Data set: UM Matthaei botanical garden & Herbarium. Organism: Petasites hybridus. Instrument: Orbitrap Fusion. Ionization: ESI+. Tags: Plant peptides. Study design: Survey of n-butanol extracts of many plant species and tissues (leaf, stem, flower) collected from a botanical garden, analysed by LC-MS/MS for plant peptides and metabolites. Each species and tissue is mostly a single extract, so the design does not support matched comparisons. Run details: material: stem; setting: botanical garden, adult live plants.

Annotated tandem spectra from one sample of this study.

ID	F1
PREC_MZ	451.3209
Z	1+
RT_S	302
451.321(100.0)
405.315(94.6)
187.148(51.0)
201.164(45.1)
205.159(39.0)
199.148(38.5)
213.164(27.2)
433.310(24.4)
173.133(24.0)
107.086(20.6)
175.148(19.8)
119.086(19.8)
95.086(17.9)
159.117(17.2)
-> The ion is C30H43O3+. Likely class: Prenol lipids. Possibly formed in the source.
Peaks: 95.086 = C7H11+ | 107.086 = C8H11+ | 119.086 = C9H11+ | 159.117 = C12H15+ | 173.133 = C13H17+ | 175.148 = C13H19+ | 187.148 = C14H19+ | 199.148 = C15H19+ | 201.164 = C15H21+ | 205.159 = C14H21O+ | 213.164 = C16H21+ | 405.315 = C29H41O+ (loss of CH2O2) | 433.310 = C30H41O2+ (loss of H2O) | 451.321 = C30H43O3+ precursor

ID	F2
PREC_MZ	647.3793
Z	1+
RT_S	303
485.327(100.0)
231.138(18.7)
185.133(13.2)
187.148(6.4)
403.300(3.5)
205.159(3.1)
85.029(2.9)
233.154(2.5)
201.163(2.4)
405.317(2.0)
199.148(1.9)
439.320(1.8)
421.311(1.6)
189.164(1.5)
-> C36H55O10+; most likely C36H54O10 as [M+H]+. No structure assigned.
Peaks: 185.133 = C14H17+ | 187.148 = C14H19+ | 231.138 = C15H19O2+ | 485.327 = C30H45O5+

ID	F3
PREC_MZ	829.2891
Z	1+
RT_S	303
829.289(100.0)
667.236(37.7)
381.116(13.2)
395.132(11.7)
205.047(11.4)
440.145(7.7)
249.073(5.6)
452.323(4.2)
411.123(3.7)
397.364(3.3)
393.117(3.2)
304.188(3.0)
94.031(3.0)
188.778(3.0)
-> C39H50NaO18+; most likely C39H50O18 as [M+Na]+. No structure assigned. Likely class: Lignan glycosides.
Chance of each structure for C39H50O18 [M+Na]+: 29% COc1cc(C2OCC3C(c4cc(OC)c(OC(CO)C(O)c5cc(OC)c(OC6OC(CO)C(O)C(O)C6O)c(OC)c5)c(OC)c4)OCC23)cc(OC)c1O | 7% COc1cc(C(O)C(CO)Oc2c(OC)cc(C3OCC4C(c5cc(OC)c(OC6OC(CO)C(O)C(O)C6O)c(OC)c5)OCC34)cc2OC)cc(OC)c1O | 3% COc1cc(C2OCC3C(c4cc(OC)c(OC(CO)C(O)c5ccc(OC)c(OC6OC(CO)C(O)C(O)C6O)c5OC)c(OC)c4)OCC23)cc(OC)c1O (in silico) | 61% not listed
Peaks: 205.047 = C9H10NaO4+ | 249.073 = C11H14NaO5+ | 381.116 = C16H22NaO9+ | 411.123 = C26H19O5+ | 667.236 = C33H40NaO13+ | 829.289 = C39H50NaO18+ precursor

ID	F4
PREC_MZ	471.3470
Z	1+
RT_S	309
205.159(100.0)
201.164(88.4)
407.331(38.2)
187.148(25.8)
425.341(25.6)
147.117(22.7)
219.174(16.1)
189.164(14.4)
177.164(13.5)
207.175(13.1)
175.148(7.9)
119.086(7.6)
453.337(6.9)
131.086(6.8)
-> The ion is C30H47O4+. Likely class: Prenol lipids.
Peaks: 119.086 = C9H11+ | 131.086 = C10H11+ | 147.117 = C11H15+ | 175.148 = C13H19+ | 177.164 = C13H21+ | 187.148 = C14H19+ | 189.164 = C14H21+ | 201.164 = C15H21+ | 205.159 = C14H21O+ | 207.175 = C14H23O+ | 219.174 = C15H23O+ | 407.331 = C29H43O+ (loss of CH2O2 + H2O) | 425.341 = C29H45O2+ (loss of CH2O2) | 453.337 = C30H45O3+ (loss of H2O)

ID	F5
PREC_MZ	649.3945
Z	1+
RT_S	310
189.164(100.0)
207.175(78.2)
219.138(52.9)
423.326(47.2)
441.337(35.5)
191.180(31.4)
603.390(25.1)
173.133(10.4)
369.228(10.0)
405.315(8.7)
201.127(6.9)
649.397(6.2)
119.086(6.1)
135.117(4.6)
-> The ion is C36H57O10+.
Peaks: 119.086 = C9H11+ | 135.117 = C10H15+ | 173.133 = C13H17+ | 189.164 = C14H21+ | 191.180 = C14H23+ | 201.127 = C14H17O+ | 207.175 = C14H23O+ | 219.138 = C14H19O2+ | 369.228 = C20H33O6+ | 405.315 = C29H41O+ | 423.326 = C29H43O2+ | 441.337 = C29H45O3+ | 603.390 = C35H55O8+ (loss of CH2O2) | 649.397 = C36H57O10+ precursor

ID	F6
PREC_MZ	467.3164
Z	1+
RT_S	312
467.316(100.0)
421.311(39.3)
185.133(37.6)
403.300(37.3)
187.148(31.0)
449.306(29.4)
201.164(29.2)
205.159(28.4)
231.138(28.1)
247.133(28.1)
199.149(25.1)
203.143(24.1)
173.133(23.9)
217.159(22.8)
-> The ion is C30H43O4+.
Peaks: 173.133 = C13H17+ | 185.133 = C14H17+ | 187.148 = C14H19+ | 199.149 = C15H19+ | 201.164 = C15H21+ | 203.143 = C14H19O+ | 205.159 = C14H21O+ | 217.159 = C15H21O+ | 231.138 = C15H19O2+ | 247.133 = C15H19O3+ | 403.300 = C29H39O+ (loss of CH2O2 + H2O) | 421.311 = C29H41O2+ (loss of CH2O2) | 449.306 = C30H41O3+ (loss of H2O) | 467.316 = C30H43O4+ precursor

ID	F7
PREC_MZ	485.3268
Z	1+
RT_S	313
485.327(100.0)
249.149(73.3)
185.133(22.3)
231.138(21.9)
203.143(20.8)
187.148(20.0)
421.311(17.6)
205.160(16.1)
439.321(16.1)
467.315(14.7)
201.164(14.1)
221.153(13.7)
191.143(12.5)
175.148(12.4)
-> The ion is C30H45O5+. Likely class: Prenol lipids.
Peaks: 175.148 = C13H19+ | 185.133 = C14H17+ | 187.148 = C14H19+ | 191.143 = C13H19O+ | 201.164 = C15H21+ | 203.143 = C14H19O+ | 205.160 = C14H21O+ | 221.153 = C14H21O2+ | 231.138 = C15H19O2+ | 249.149 = C15H21O3+ | 421.311 = C29H41O2+ (loss of CH2O2 + H2O) | 439.321 = C29H43O3+ (loss of CH2O2) | 467.315 = C30H43O4+ (loss of H2O) | 485.327 = C30H45O5+ precursor

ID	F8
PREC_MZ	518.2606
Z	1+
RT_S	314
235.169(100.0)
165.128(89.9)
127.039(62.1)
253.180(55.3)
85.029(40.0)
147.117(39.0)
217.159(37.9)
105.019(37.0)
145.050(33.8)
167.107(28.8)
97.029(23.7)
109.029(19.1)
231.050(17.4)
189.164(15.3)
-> C24H40NO11+; most likely C24H36O11 as [M+NH4]+. No structure assigned.
Peaks: 85.029 = C4H5O2+ | 97.029 = C5H5O2+ | 105.019 = C3H5O4+ | 109.029 = C6H5O2+ | 127.039 = C6H7O3+ | 145.050 = C6H9O4+ | 147.117 = C11H15+ | 165.128 = C11H17O+ | 167.107 = C10H15O2+ | 189.164 = C14H21+ | 217.159 = C15H21O+ | 231.050 = C9H11O7+ | 235.169 = C15H23O2+ | 253.180 = C15H25O3+

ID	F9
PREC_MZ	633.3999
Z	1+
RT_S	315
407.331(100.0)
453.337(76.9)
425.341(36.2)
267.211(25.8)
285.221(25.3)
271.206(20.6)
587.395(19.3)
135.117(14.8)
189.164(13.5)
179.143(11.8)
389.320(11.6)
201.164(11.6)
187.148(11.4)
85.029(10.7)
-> The ion is C36H57O9+.
Peaks: 85.029 = C4H5O2+ | 135.117 = C10H15+ | 179.143 = C12H19O+ | 187.148 = C14H19+ | 189.164 = C14H21+ | 201.164 = C15H21+ | 267.211 = C20H27+ | 271.206 = C19H27O+ | 285.221 = C20H29O+ | 389.320 = C29H41+ | 407.331 = C29H43O+ | 425.341 = C29H45O2+ | 453.337 = C30H45O3+ | 587.395 = C35H55O7+ (loss of CH2O2)

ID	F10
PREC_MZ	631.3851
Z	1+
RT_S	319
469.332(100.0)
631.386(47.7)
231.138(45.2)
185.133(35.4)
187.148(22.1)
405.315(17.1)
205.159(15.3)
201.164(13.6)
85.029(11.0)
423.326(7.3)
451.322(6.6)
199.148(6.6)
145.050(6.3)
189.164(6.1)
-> The ion is C36H55O9+. Likely class: Prenol lipids.
Peaks: 85.029 = C4H5O2+ | 145.050 = C6H9O4+ | 185.133 = C14H17+ | 187.148 = C14H19+ | 189.164 = C14H21+ | 199.148 = C15H19+ | 201.164 = C15H21+ | 205.159 = C14H21O+ | 231.138 = C15H19O2+ | 405.315 = C29H41O+ | 423.326 = C29H43O2+ | 451.322 = C30H43O3+ | 469.332 = C30H45O4+ | 631.386 = C36H55O9+ precursor

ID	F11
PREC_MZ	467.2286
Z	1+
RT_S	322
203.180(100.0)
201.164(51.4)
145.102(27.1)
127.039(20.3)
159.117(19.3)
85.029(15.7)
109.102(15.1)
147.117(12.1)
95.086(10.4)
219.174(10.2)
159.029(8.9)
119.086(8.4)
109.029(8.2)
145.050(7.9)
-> The ion is C24H35O9+. Likely class: Prenol lipids.
Peaks: 85.029 = C4H5O2+ | 95.086 = C7H11+ | 109.029 = C6H5O2+ | 109.102 = C8H13+ | 119.086 = C9H11+ | 127.039 = C6H7O3+ | 145.050 = C6H9O4+ | 145.102 = C11H13+ | 147.117 = C11H15+ | 159.029 = C6H7O5+ | 159.117 = C12H15+ | 201.164 = C15H21+ | 203.180 = C15H23+ | 219.174 = C15H23O+

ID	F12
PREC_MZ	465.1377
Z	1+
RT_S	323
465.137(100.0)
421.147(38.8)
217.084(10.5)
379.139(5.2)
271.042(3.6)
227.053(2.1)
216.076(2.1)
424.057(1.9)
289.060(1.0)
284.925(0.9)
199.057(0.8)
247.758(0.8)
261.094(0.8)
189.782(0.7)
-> C20H26NaO11+; most likely C20H26O11 as [M+Na]+. No structure assigned.
Chance of each structure for C20H26O11 [M+Na]+: 18% CC=Cc1cc(OC)c(OC2OC(COC(=O)CC(=O)O)C(O)C(O)C2O)c(OC)c1 (in silico) | 82% not listed
Peaks: 217.084 = C11H14NaO3+ | 227.053 = C8H12NaO6+ | 271.042 = C9H12NaO8+ | 421.147 = C19H26NaO9+ (loss of CO2) | 465.137 = C20H26NaO11+ precursor
